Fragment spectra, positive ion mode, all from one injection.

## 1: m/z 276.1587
120.045 / 2, 130.065 / 3, 144.044 / 5 <C9H6NO+>, 146.059 / 3, 158.060 / 8 <C10H8NO+>, 159.067 / 41 <C10H9NO+•>, 160.072 / 6, 162.054 / 7 <C9H8NO2+>, 172.075 / 18 <C11H10NO+>, 173.080 / 5, 174.055 / 5 <C10H8NO2+>, 175.061 / 8, 183.068 / 3, 184.075 / 8, 185.081 / 2, 186.090 / 7 <C12H12NO+ (C4H10O2 lost)>, 188.070 / 6 <C11H10NO2+ (C5H12O lost)>, 198.090 / 6 <C13H12NO+ (C3H10O2 lost)>, 202.085 / 5 <C12H12NO2+ (C4H10O lost)>, 211.097 / 2, 212.106 / 4, 214.123 / 3, 216.103 / 2, 240.138 / 3, 258.148 / 100 <C16H20NO2+ (H2O lost)>, 259.151 / 14, 276.159 / 17 <C16H22NO3+ (precursor)>
Annotation: Ion C16H22NO3+, likely [M+H]+ of C16H21NO3; structure open. Class: Quinolines and derivatives. It comes off at 222 s.

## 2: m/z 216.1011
116.050 / 4 <C8H6N+>, 142.954 / 3, 144.044 / 9 <C9H6NO+ (C4H8O lost)>, 145.053 / 4, 146.059 / 2, 154.065 / 4 <C11H8N+ (C2H6O2 lost)>, 155.072 / 2, 158.060 / 2, 159.068 / 13 <C10H9NO+•>, 160.069 / 3, 162.054 / 10 <C9H8NO2+ (C4H6 lost)>, 167.074 / 2, 170.060 / 11 <C11H8NO+ (C2H6O lost)>, 171.067 / 7, 172.075 / 29 <C11H10NO+ (C2H4O lost)>, 173.079 / 3, 174.090 / 4 <C11H12NO+ (C2H2O lost)>, 182.096 / 12, 183.067 / 18 <C12H9NO+•>, 183.100 / 3, 184.074 / 20, 185.079 / 3, 198.091 / 100 <C13H12NO+ (H2O lost)>, 199.095 / 20, 216.101 / 24 <C13H14NO2+ (precursor)>
Annotation: Ion C13H14NO2+, likely [M+H]+ of C13H13NO2; structure open. It comes off at 218 s.

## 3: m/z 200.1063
98.976 / 35, 116.986 / 7, 130.065 / 7 <C9H8N+ (C4H6O lost)>, 132.083 / 3, 158.060 / 4, 159.067 / 100 <C10H9NO+•>, 159.984 / 2, 160.074 / 10, 168.081 / 3, 172.075 / 5 <C11H10NO+ (C2H4 lost)>, 184.075 / 19 <C12H10NO+ (CH4 lost)>, 185.081 / 4, 186.086 / 2, 200.107 / 21 <C13H14NO+ (precursor)>
Annotation: Ion C13H14NO+, likely [M+H]+ of C13H13NO; structure open. Class: Quinolines and derivatives. It comes off at 217 s.
Chance of each structure for C13H13NO [M+H]+: 2-but-3-enyl-1H-quinolin-4-one, C=CCCc1cc(=O)c2ccccc2[nH]1 (0.39); 1,2,3,4-Tetrahydro-acridin-9-ol, Oc1c2c(nc3ccccc13)CCCC2 (0.10); 1-methyl-2-[(E)-prop-1-enyl]quinolin-4-one, CC=Cc1cc(=O)c2ccccc2n1C (0.09); not listed (0.42)

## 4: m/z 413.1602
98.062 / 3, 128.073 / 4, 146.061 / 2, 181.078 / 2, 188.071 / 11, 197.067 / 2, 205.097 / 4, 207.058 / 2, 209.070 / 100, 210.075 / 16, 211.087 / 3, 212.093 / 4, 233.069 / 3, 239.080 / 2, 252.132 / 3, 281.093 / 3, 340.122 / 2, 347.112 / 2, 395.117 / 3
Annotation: No annotation. It comes off at 219 s.

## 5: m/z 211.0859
105.034 / 2, 168.068 / 68 <C11H8N2+•>, 169.072 / 8, 181.076 / 4 <C12H9N2+ (CH2O lost)>, 182.084 / 4, 183.091 / 38 <C12H11N2+ (CO lost)>, 184.095 / 5, 193.074 / 2 <C13H9N2+ (H2O lost)>, 196.062 / 48 <C12H8N2O+•>, 197.068 / 9, 211.086 / 100 <C13H11N2O+ (precursor)>
Annotation: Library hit: Pyocyanin; C13H10N2O; [M+H]+; Cn1c2cccc(=O)c-2nc2ccccc21. No standard was run, so an isomer is possible. (Organoheterocyclic compounds > Diazanaphthalenes). It comes off at 216 s.

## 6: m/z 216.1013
98.975 / 6, 116.050 / 2, 129.071 / 3, 130.064 / 4 <C9H8N+ (C4H6O2 lost)>, 132.959 / 3, 142.953 / 6, 144.045 / 7 <C9H6NO+ (C4H8O lost)>, 145.052 / 4, 154.065 / 2, 159.069 / 10, 162.057 / 8, 167.072 / 3, 170.060 / 12 <C11H8NO+ (C2H6O lost)>, 171.066 / 7, 172.075 / 18 <C11H10NO+ (C2H4O lost)>, 173.077 / 3, 174.088 / 3, 179.061 / 3, 182.096 / 9, 183.067 / 12 <C12H9NO+•>, 184.076 / 17 <C12H10NO+ (CH4O lost)>, 185.080 / 4, 198.090 / 100 <C13H12NO+ (H2O lost)>, 199.095 / 20, 216.102 / 23 <C13H14NO2+ (precursor)>
Annotation: Ion C13H14NO2+, likely [M+H]+ of C13H13NO2; structure open. It comes off at 217 s.

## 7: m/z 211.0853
166.065 / 1, 167.059 / 2 <C11H7N2+ (C2H4O lost)>, 168.067 / 61 <C11H8N2+•>, 169.072 / 5, 181.077 / 3 <C12H9N2+ (CH2O lost)>, 182.084 / 5, 183.090 / 41 <C12H11N2+ (CO lost)>, 184.094 / 5, 196.062 / 40 <C12H8N2O+•>, 197.066 / 7, 211.085 / 100 <C13H11N2O+ (precursor)>
Annotation: [M+H]+ of Pyocyanin (C13H10N2O); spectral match. Cn1c2cccc(=O)c-2nc2ccccc21. Belongs to Diazanaphthalenes. It comes off at 220 s.

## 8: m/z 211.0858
156.080 / 1, 167.061 / 2 <C11H7N2+ (C2H4O lost)>, 168.068 / 69 <C11H8N2+•>, 169.070 / 10, 181.076 / 2 <C12H9N2+ (CH2O lost)>, 182.084 / 5, 183.091 / 43 <C12H11N2+ (CO lost)>, 184.095 / 7, 193.072 / 2, 196.062 / 44 <C12H8N2O+•>, 197.066 / 9, 211.086 / 100 <C13H11N2O+ (precursor)>
Annotation: Level 2: Pyocyanin | C13H10N2O | [M+H]+ | Cn1c2cccc(=O)c-2nc2ccccc21. Compound class: Organoheterocyclic compounds > Diazanaphthalenes. It comes off at 218 s.

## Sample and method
Source: Pseudomonas aeruginosa
Acquired on: impact
Porcine gastric mucin % w/v: 0.5
Medium: SCFM3 artificial sputum medium
Strain: PAO1
Time: 72 h
Setting: static 24-well plate, 37 C
Project: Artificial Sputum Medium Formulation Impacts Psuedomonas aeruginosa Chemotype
